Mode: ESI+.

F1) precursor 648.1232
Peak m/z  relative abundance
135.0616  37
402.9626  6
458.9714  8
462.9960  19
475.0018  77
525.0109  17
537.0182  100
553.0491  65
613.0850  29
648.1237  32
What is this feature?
Unassigned. Retention time: 3.6 min.

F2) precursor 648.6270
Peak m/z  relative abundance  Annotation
252.2679  4
264.2682  46  C18H34N+
282.2775  7  C18H36NO+
600.6053  3
612.6036  10  C42H78NO+ (loss of 2 H2O)
630.6157  100  C42H80NO2+ (loss of H2O)
648.6278  23  precursor
What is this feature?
Head-group and chain ions give ceramide: Cer 18:1;O2/24:1, C42H81NO3, [M+H]+. Double-bond positions are not determined. Retention time: 8.5 min.

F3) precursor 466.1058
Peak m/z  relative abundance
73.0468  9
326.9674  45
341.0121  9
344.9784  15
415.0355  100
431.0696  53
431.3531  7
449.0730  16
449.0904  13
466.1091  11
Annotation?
No annotation. Retention time: 2.4 min.

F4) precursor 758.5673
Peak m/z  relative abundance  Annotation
86.0976  3  C5H12N+
124.9996  6  C2H6O4P+
184.0725  53  C5H15NO4P+
184.8497  3
184.9613  4
185.0676  4
185.1675  3
496.3369  4  C24H51NO7P+
756.1306  11
758.5626  100  precursor
What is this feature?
phosphatidylcholine; PC 34:2; C42H80NO8P; [M+H]+. Retention time: 6.2 min.

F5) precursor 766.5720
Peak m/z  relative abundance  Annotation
124.9995  1
184.0729  38  C5H15NO4P+
339.2895  1
480.3426  1
526.3234  3
625.5165  16
764.1001  2
766.5685  100  precursor
Identity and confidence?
[M+H]+ of PC O-36:5, C44H80NO7P (rule-based lipid annotation). Retention time: 6.5 min.

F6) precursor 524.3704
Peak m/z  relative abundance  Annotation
86.0979  4
104.1079  16  C5H14NO+
125.0000  6  C2H6O4P+
184.0732  54  C5H15NO4P+
258.1090  4  C8H21NO6P+
341.3044  8  C21H41O3+ (loss of C5H14NO4P)
447.2867  3  C23H44O6P+ (loss of C3H11NO)
506.3595  40  C26H53NO6P+ (loss of H2O)
522.6909  4
524.3687  100  precursor
Annotation?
lysophosphatidylcholine; LPC 18:0; C26H54NO7P; [M+H]+. Retention time: 2.4 min.

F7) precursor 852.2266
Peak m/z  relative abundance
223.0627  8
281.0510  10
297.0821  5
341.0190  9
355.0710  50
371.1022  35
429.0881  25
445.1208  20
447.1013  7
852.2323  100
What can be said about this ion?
Unassigned. Retention time: 5.2 min.

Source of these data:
Run type: pooled QC
Dataset: Metabolomics Workbench ST000663 - GNPS - Metabolic Syndrome Plasma Lipidomics
MassIVE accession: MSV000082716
